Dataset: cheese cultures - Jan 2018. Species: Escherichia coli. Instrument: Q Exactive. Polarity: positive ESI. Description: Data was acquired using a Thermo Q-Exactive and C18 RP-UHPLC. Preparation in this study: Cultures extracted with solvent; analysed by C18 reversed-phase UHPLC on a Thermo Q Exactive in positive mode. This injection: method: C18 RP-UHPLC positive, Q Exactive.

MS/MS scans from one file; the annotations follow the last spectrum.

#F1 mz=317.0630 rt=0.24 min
{57.0339=8[C3H5O+] 81.0336=14[C5H5O+] 85.0285=8[C4H5O2+] 97.0285=8[C5H5O2+] 98.9842=100[H4O4P+] 109.0284=52[C6H5O2+] 127.0390=15[C6H7O3+ loss of C3H11O7P] 171.0050=8[C3H8O6P+ loss of C6H10O4] 173.0212=22[C3H10O6P+ loss of C6H8O4] 207.0052=37[C6H8O6P+ loss of C3H10O4] 243.0264=9[C6H12O8P+ loss of C3H6O2] 281.0413=6[C9H14O8P+ loss of 2 H2O] 317.0624=6[C9H18O10P+ precursor]}
#F2 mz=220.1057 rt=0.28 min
{117.0423=40[C5H6N2Na+ loss of C4H9NO2] 133.0372=100[C5H6N2NaO+ loss of C4H9NO] 146.0688=68[C6H9N3Na+ loss of C3H6O2] 160.0845=53[C7H11N3Na+ loss of C2H4O2] 176.0795=7[C7H11N3NaO+ loss of C2H4O] 176.1158=21[C8H15N3Na+ loss of CO2] 220.1057=49[C9H15N3NaO2+ precursor]}
#F3 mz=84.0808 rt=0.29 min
{55.0547=3[C4H7+ loss of CH3N] 56.0499=24[C3H6N+ loss of C2H4] 67.0545=4[C5H7+ loss of NH3] 84.0808=100[C5H10N+ precursor]}
#F4 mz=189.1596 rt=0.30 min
{58.0656=5 60.0812=46[C3H10N+ protonated trimethylamine] 72.0810=9 84.0809=100[C5H10N+ loss of C4H11NO2] 100.0757=7 114.0913=11 130.0862=90[C6H12NO2+ loss of C3H9N] 144.1382=6[C8H18NO+ loss of CH3NO] 171.1492=20 172.1528=5 189.1598=48[C9H21N2O2+ precursor]}
#F5 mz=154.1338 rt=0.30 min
{60.0812=16[C3H10N+ loss of C5H6N2] 70.0654=4[C4H8N+ loss of C4H8N2] 95.0603=68[C5H7N2+ loss of C3H9N] 96.9218=4 109.0397=10 137.0708=9 154.1337=100[C8H16N3+ precursor]}
#F6 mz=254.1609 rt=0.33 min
{80.9479=7 167.1178=8[C9H15N2O+ loss of C2H5N3O] 194.1286=15[C10H16N3O+ loss of CH4N2O] 195.1126=100[C10H15N2O2+ loss of CH5N3] 196.1160=5 237.1344=6[C11H17N4O2+ loss of NH3] 254.1609=96[C11H20N5O2+ precursor]}
#F7 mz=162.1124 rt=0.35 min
{60.0812=21[C3H10N+ loss of C4H6O3] 85.0285=6[C4H5O2+ loss of C3H11NO] 102.0913=7[C5H12NO+ loss of C2H4O2] 103.0389=29[C4H7O3+ loss of C3H9N] 162.1124=100[C7H16NO3+ precursor]}
#F8 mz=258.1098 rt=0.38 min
{80.9480=23 82.9450=22 86.0964=6[C5H12N+ loss of C3H9O6P] 104.1069=100[C5H14NO+ loss of C3H7O5P] 124.9998=9[C2H6O4P+ loss of C6H15NO2] 158.9641=4 184.0732=7[C5H15NO4P+ loss of C3H6O2] 199.9904=9 200.9745=9 258.1107=15[C8H21NO6P+ precursor]}
#F9 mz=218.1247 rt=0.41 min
{60.0560=17 60.0811=6[C3H10N+ loss of C4H6N4O3] 70.0654=31[C4H8N+ loss of C3H8N4O3] 82.9450=15 84.0808=8[C5H10N+ loss of C2H6N4O3] 85.0285=31[C4H5O2+ loss of C3H11N5O] 113.0709=5[C5H9N2O+ loss of C2H7N3O2] 116.0706=18[C5H10NO2+ loss of C2H6N4O] 130.0974=6[C5H12N3O+ loss of C2H4N2O2] 141.0543=5 158.0188=13 158.0924=11[C6H12N3O2+ loss of CH4N2O] 159.0504=11[C4H7N4O3+ loss of C3H9N] 159.0648=4 159.0766=5[C6H11N2O3+ loss of CH5N3] 175.1189=100[C6H15N4O2+ loss of HNCO] 177.0607=5 201.0979=17[C7H13N4O3+ loss of NH3] 218.1244=22[C7H16N5O3+ precursor]}
#F10 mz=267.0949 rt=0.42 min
{70.0654=6[C4H8N+ loss of C6H8NNaO5] 80.9479=49 82.9450=21 84.0807=3[C5H10N+ loss of C5H6NNaO5] 110.0712=16 129.1021=2[C6H13N2O+ loss of C4H3NaO4] 134.0323=17 136.0616=4 138.0525=20[C5H9NNaO2+ loss of C5H7NO3] 151.0844=5[C6H12N2NaO+ loss of C4H4O4] 152.0317=24[C5H7NNaO3+ loss of C5H9NO2] 156.0762=3 164.9316=5 169.0944=3[C6H14N2NaO2+ loss of C4H2O3] 170.0423=49[C5H9NNaO4+ loss of C5H7NO] 170.0923=12 180.0262=3[C6H7NNaO4+ loss of C4H9NO] 221.1036=5 239.0431=7 248.1120=3 249.0836=5[C10H14N2NaO4+ loss of H2O] 267.0945=100[C10H16N2NaO5+ precursor]}
#F11 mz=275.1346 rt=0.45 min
{60.0560=19 70.0653=40[C4H8N+] 72.0810=42 84.0808=5 95.0603=5[C5H7N2+ loss of C5H12N2O5] 100.0391=4 112.0868=17[C5H10N3+ loss of C5H9NO5] 115.0864=11 116.0705=21[C5H10NO2+ loss of C5H9N3O3] 130.0972=7 140.0816=8[C6H10N3O+ loss of C4H9NO4] 142.0974=16 157.1083=4 158.0923=21[C6H12N3O2+ loss of C4H7NO3] 175.1188=100[C6H15N4O2+ loss of C4H4O3] 176.1228=8 197.0920=6[C9H13N2O3+ loss of CH6N2O2] 198.0758=5[C9H12NO4+ loss of CH7N3O] 216.0864=6[C9H14NO5+ loss of CH5N3] 222.0872=4[C10H12N3O3+ loss of 2 H2O + NH3] 239.1500=5 240.0976=7[C10H14N3O4+ loss of H2O + NH3] 257.1600=9 275.1346=58[C10H19N4O5+ precursor]}
#F12 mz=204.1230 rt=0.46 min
{60.0812=18[C3H10N+ loss of C6H8O4] 85.0285=100[C4H5O2+ loss of C5H13NO2] 145.0495=14[C6H9O4+ loss of C3H9N] 204.1229=33[C9H18NO4+ precursor]}

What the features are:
F1 (317.0630): Ion formula C9H18O10P+; adduct and structure open.
F2 (220.1057): Likely formula C9H15N3O2 ([M+Na]+, ion C9H15N3NaO2+). Class: Carboxylic acids and derivatives.
Chance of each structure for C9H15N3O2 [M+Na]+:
  35% Hercynine, C[N+](C)(C)C(Cc1cnc[nH]1)C(=O)[O-]
  10% 2-[ethyl(methyl)amino]-3-(1H-imidazol-5-yl)propanoic acid, CCN(C)C(Cc1cnc[nH]1)C(=O)O
  55% not listed
F3 (84.0808): Ion formula C5H10N+; adduct and structure open. Possibly formed in the source.
F4 (189.1596): Nepsilon,nepsilon,nepsilon-trimethyllysine, C9H20N2O2, [M+H]+, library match (level 2). SMILES C[N+](C)(C)CCCCC(N)C(=O)[O-]. (Organic acids and derivatives > Carboxylic acids and derivatives)
F5 (154.1338): Ion formula C8H16N3+; adduct and structure open. Possibly formed in the source.
F6 (254.1609): Ion formula C11H20N5O2+; adduct and structure open. Class: Carboxylic acids and derivatives.
F7 (162.1124): Ion formula C7H16NO3+; adduct and structure open.
F8 (258.1098): Ion formula C8H21NO6P+; adduct and structure open. Class: Glycerophospholipids.
F9 (218.1247): Likely formula C7H15N5O3 ([M+H]+, ion C7H16N5O3+). Class: Carboxylic acids and derivatives.
Chance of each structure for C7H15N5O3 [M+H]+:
  49% NC(=O)NC(CCCN=C(N)N)C(=O)O
  51% not listed
F10 (267.0949): Likely formula C10H16N2O5 ([M+Na]+, ion C10H16N2NaO5+). Class: Carboxylic acids and derivatives.
Chance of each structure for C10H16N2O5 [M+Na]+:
  8% Prolylglutamic acid, O=C(O)CCC(NC(=O)C1CCCN1)C(=O)O
  4% Glu-Pro, NC(CCC(=O)O)C(=O)N1CCCC1C(=O)O
  88% not listed
F11 (275.1346): Level 3: C10H18N4O5 | [M+H]+ | 5-carbamimidamido-2-(3-carboxypropanoylamino)pentanoic acid or isomer | N=C(N)NCCCC(NC(=O)CCC(=O)O)C(=O)O. Class: Organic acids and derivatives > Carboxylic acids and derivatives.
F12 (204.1230): Ion formula C9H18NO4+; adduct and structure open. Class: Carboxylic acids and derivatives.
